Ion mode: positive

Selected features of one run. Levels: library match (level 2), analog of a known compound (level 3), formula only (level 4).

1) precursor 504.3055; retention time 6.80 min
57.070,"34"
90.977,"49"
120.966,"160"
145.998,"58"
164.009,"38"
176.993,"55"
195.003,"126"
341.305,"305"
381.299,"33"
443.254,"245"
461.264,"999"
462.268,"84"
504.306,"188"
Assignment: C23H48NO7P, seen as [M+Na]+: LPE 18:0.
Peaks: m/z 504.306 C23H48NNaO7P+ (precursor); m/z 461.264 C21H43NaO7P+ (loss of C2H5N); m/z 443.254 C21H41NaO6P+ (loss of C2H7NO); m/z 381.299 C21H42NaO4+; m/z 341.305 C21H41O3+; m/z 195.003 C3H9NaO6P+; m/z 176.993 C3H7NaO5P+; m/z 164.009 C2H8NNaO4P+; m/z 145.998 C2H6NNaO3P+

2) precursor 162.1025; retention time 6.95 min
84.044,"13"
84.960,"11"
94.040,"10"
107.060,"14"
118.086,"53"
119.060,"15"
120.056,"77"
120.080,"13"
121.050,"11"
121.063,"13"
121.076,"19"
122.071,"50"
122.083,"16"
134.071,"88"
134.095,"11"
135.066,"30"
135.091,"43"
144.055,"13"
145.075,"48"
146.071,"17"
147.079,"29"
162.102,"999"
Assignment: The ion is C9H12N3+. (p = 0.98).
Peaks: m/z 162.102 C9H12N3+ (precursor); m/z 147.079 C8H9N3+•; m/z 146.071 C8H8N3+ (loss of CH4); m/z 145.075 C9H9N2+ (loss of NH3); m/z 135.091 C8H11N2+ (loss of HCN); m/z 134.071 C7H8N3+ (loss of C2H4); m/z 122.083 C7H10N2+•; m/z 122.071 C6H8N3+ (loss of C3H4); m/z 121.076 C7H9N2+ (loss of C2H3N); m/z 121.063 C6H7N3+•; m/z 120.080 C8H10N+ (loss of CH2N2); m/z 120.056 C6H6N3+ (loss of C3H6); m/z 119.060 C7H7N2+ (loss of C2H5N); m/z 107.060 C6H7N2+ (loss of C3H5N); m/z 94.040 C4H4N3+ (loss of C5H8)

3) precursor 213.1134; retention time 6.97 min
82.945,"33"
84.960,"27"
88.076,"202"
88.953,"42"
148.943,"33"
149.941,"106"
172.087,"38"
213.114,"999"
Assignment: Unassigned.

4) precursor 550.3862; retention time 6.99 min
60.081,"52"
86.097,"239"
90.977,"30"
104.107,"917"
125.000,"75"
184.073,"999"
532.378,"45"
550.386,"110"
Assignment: lysophosphatidylcholine; LPC 20:1; C28H56NO7P; [M+H]+.
Peaks: m/z 550.386 C28H57NO7P+ (precursor); m/z 532.378 C28H55NO6P+ (loss of H2O); m/z 184.073 C5H15NO4P+; m/z 125.000 C2H6O4P+; m/z 104.107 C5H14NO+; m/z 86.097 C5H12N+; m/z 60.081 C3H10N+

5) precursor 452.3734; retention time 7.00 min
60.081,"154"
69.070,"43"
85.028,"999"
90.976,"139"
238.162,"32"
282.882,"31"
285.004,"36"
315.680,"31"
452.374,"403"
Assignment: The ion is C27H50NO4+. (p = 0.98).
Peaks: m/z 452.374 C27H50NO4+ (precursor); m/z 85.028 C4H5O2+; m/z 69.070 C5H9+; m/z 60.081 C3H10N+

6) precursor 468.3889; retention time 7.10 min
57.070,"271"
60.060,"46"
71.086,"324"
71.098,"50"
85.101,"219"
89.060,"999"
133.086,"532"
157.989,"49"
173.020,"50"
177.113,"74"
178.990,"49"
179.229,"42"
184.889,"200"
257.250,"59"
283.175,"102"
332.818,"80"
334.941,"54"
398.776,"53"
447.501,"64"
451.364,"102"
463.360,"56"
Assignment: C24H54NO7+; most likely C24H50O7 as [M+NH4]+. No structure assigned. Likely class: Organooxygen compounds. (p = 0.95).
Peaks: m/z 451.364 C24H51O7+ (loss of NH3); m/z 283.175 C12H27O7+; m/z 85.101 C6H13+; m/z 71.086 C5H11+; m/z 57.070 C4H9+
Structure candidates for C24H50O7 [M+NH4]+, most likely first: Hexaethylene glycol monododecyl ether, CCCCCCCCCCCCOCCOCCOCCOCCOCCOCCO (0.56); something else (0.44)

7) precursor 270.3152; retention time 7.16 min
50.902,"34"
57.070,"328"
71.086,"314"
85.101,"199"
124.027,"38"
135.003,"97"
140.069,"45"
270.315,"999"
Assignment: The ion is C18H40N+. Likely class: Organonitrogen compounds. (p = 1.00).
Peaks: m/z 270.315 C18H40N+ (precursor); m/z 85.101 C6H13+; m/z 71.086 C5H11+; m/z 57.070 C4H9+

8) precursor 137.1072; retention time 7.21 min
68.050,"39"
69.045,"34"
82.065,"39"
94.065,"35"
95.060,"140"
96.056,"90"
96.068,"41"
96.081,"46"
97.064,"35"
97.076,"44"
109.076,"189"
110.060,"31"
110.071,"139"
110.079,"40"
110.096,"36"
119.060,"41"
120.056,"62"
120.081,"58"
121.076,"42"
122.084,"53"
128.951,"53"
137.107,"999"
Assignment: The ion is C8H13N2+. (p = 0.98).
Peaks: m/z 137.107 C8H13N2+ (precursor); m/z 122.084 C7H10N2+•; m/z 121.076 C7H9N2+ (loss of CH4); m/z 120.081 C8H10N+ (loss of NH3); m/z 110.096 C7H12N+ (loss of HCN); m/z 109.076 C6H9N2+ (loss of C2H4); m/z 97.076 C5H9N2+ (loss of C3H4); m/z 96.081 C6H10N+ (loss of C2H3N); m/z 95.060 C5H7N2+ (loss of C3H6); m/z 94.065 C6H8N+ (loss of C2H5N); m/z 82.065 C5H8N+ (loss of C3H5N); m/z 69.045 C3H5N2+ (loss of C5H8); m/z 68.050 C4H6N+ (loss of C4H7N)
Structure candidates for C8H12N2 [M+H]+, most likely first: 2-ethyl-3,5-dimethylpyrazine, CCc1ncc(C)nc1C (0.08); 2,3,5,6-Tetramethylpyrazine, Cc1nc(C)c(C)nc1C (0.06); 3-Ethyl-2,5-dimethylpyrazine, CCc1nc(C)cnc1C (0.06); 2-Isopropyl-5-methylpyrazine, Cc1cnc(C(C)C)cn1 (0.04); 5-Ethyl-2,3-dimethylpyrazine, CCc1cnc(C)c(C)n1 (0.03); something else (0.73)

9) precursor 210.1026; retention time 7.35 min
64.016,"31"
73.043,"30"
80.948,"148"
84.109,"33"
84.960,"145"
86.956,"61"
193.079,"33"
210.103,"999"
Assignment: No annotation.

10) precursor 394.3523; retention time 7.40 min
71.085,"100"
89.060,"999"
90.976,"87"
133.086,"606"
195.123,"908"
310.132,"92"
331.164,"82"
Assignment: C21H48NO5+; most likely C21H44O5 as [M+NH4]+. No structure assigned. (p = 0.96).
Peaks: m/z 195.123 C8H19O5+; m/z 71.085 C5H11+
Structure candidates for C21H44O5 [M+NH4]+, most likely first: 2-[2-[2-(2-tridecoxyethoxy)ethoxy]ethoxy]ethanol, CCCCCCCCCCCCCOCCOCCOCCOCCO (0.13); 2-[2-[2-(2-tridecan-7-yloxyethoxy)ethoxy]ethoxy]ethanol, CCCCCCC(CCCCCC)OCCOCCOCCOCCO (0.06); CCCCCCCCCCCC(C)OCCOCCOCCOCCO (in silico) (0.04); something else (0.77)

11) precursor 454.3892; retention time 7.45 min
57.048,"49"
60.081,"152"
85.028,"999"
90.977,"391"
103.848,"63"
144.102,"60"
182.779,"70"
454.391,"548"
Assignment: The ion is C27H52NO4+. (p = 1.00).
Peaks: m/z 454.391 C27H52NO4+ (precursor); m/z 144.102 C7H14NO2+; m/z 85.028 C4H5O2+; m/z 60.081 C3H10N+

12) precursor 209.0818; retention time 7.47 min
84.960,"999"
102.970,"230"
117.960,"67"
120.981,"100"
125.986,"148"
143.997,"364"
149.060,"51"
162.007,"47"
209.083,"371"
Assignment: Unassigned.

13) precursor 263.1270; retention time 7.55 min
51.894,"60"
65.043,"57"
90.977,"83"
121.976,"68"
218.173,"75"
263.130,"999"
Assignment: No confident match or formula.

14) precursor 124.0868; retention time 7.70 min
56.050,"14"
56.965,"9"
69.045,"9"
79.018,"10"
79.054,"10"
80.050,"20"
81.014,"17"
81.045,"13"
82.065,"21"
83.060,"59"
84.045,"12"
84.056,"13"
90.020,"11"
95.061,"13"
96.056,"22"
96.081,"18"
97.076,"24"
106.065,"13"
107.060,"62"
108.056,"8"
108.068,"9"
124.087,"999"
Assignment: The ion is C6H10N3+. (p = 1.00).
Peaks: m/z 124.087 C6H10N3+ (precursor); m/z 108.068 C6H8N2+•; m/z 108.056 C5H6N3+ (loss of CH4); m/z 107.060 C6H7N2+ (loss of NH3); m/z 97.076 C5H9N2+ (loss of HCN); m/z 96.056 C4H6N3+ (loss of C2H4); m/z 95.061 C5H7N2+ (loss of CH3N); m/z 84.056 C3H6N3+ (loss of C3H4); m/z 83.060 C4H7N2+ (loss of C2H3N); m/z 82.065 C5H8N+ (loss of CH2N2); m/z 81.045 C4H5N2+ (loss of C2H5N); m/z 80.050 C5H6N+ (loss of CH4N2); m/z 69.045 C3H5N2+ (loss of C3H5N); m/z 56.050 C3H6N+ (loss of C3H4N2)

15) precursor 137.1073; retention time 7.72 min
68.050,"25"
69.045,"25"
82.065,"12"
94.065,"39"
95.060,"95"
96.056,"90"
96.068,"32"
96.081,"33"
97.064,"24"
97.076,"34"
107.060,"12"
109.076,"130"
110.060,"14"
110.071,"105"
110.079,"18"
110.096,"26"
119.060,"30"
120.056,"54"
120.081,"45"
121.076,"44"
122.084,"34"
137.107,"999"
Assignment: The ion is C8H13N2+. (p = 0.98).
Peaks: m/z 137.107 C8H13N2+ (precursor); m/z 122.084 C7H10N2+•; m/z 121.076 C7H9N2+ (loss of CH4); m/z 120.081 C8H10N+ (loss of NH3); m/z 110.096 C7H12N+ (loss of HCN); m/z 109.076 C6H9N2+ (loss of C2H4); m/z 107.060 C6H7N2+ (loss of C2H6); m/z 97.076 C5H9N2+ (loss of C3H4); m/z 96.081 C6H10N+ (loss of C2H3N); m/z 95.060 C5H7N2+ (loss of C3H6); m/z 94.065 C6H8N+ (loss of C2H5N); m/z 82.065 C5H8N+ (loss of C3H5N); m/z 69.045 C3H5N2+ (loss of C5H8); m/z 68.050 C4H6N+ (loss of C4H7N)
Structure candidates for C8H12N2 [M+H]+, most likely first: 2-ethyl-3,5-dimethylpyrazine, CCc1ncc(C)nc1C (0.07); 2,3,5,6-Tetramethylpyrazine, Cc1nc(C)c(C)nc1C (0.06); 3-Ethyl-2,5-dimethylpyrazine, CCc1nc(C)cnc1C (0.06); 2-Isopropyl-5-methylpyrazine, Cc1cnc(C(C)C)cn1 (0.04); 5-Ethyl-2,3-dimethylpyrazine, CCc1cnc(C)c(C)n1 (0.03); something else (0.74)

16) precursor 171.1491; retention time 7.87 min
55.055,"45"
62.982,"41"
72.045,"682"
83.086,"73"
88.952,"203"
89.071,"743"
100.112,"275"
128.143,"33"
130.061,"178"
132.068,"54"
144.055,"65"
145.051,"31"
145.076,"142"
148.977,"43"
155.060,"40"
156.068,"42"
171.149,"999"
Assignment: C9H19N2O+; most likely C9H18N2O as [M+H]+. No structure assigned. (p = 0.92).
Peaks: m/z 171.149 C9H19N2O+ (precursor); m/z 128.143 C8H18N+ (loss of HNCO); m/z 100.112 C6H14N+ (loss of C3H5NO); m/z 89.071 C3H9N2O+ (loss of C6H10); m/z 83.086 C6H11+ (loss of C3H8N2O); m/z 72.045 C3H6NO+ (loss of C6H13N); m/z 55.055 C4H7+

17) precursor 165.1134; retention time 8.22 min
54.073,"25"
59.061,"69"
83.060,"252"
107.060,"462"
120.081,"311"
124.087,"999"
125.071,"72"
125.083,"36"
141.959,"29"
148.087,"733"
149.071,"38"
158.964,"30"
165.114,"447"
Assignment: The ion is C8H13N4+. (p = 1.00).
Peaks: m/z 165.114 C8H13N4+ (precursor); m/z 148.087 C8H10N3+ (loss of NH3); m/z 124.087 C6H10N3+ (loss of C2H3N); m/z 107.060 C6H7N2+ (loss of C2H6N2); m/z 83.060 C4H7N2+ (loss of C4H6N2); m/z 59.061 C2H7N2+

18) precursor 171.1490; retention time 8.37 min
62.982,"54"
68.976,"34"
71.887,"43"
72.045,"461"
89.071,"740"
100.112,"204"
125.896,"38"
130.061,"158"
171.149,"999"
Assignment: C9H19N2O+; most likely C9H18N2O as [M+H]+. No structure assigned. (p = 0.94).
Peaks: m/z 171.149 C9H19N2O+ (precursor); m/z 100.112 C6H14N+ (loss of C3H5NO); m/z 89.071 C3H9N2O+ (loss of C6H10); m/z 72.045 C3H6NO+ (loss of C6H13N)

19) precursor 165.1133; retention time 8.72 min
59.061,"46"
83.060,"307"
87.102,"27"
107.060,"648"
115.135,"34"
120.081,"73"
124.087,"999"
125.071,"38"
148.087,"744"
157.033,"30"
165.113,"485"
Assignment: The ion is C8H13N4+. (p = 1.00).
Peaks: m/z 165.113 C8H13N4+ (precursor); m/z 148.087 C8H10N3+ (loss of NH3); m/z 124.087 C6H10N3+ (loss of C2H3N); m/z 107.060 C6H7N2+ (loss of C2H6N2); m/z 83.060 C4H7N2+ (loss of C4H6N2); m/z 59.061 C2H7N2+

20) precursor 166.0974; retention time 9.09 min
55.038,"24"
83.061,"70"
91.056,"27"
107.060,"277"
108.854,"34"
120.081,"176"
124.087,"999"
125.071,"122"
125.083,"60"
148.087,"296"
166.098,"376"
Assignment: C8H12N3O+; most likely C8H11N3O as [M+H]+. No structure assigned. (p = 0.97).
Peaks: m/z 166.098 C8H12N3O+ (precursor); m/z 148.087 C8H10N3+ (loss of H2O); m/z 125.071 C6H9N2O+ (loss of C2H3N); m/z 124.087 C6H10N3+ (loss of C2H2O); m/z 107.060 C6H7N2+ (loss of C2H5NO); m/z 83.061 C4H7N2+ (loss of C4H5NO)
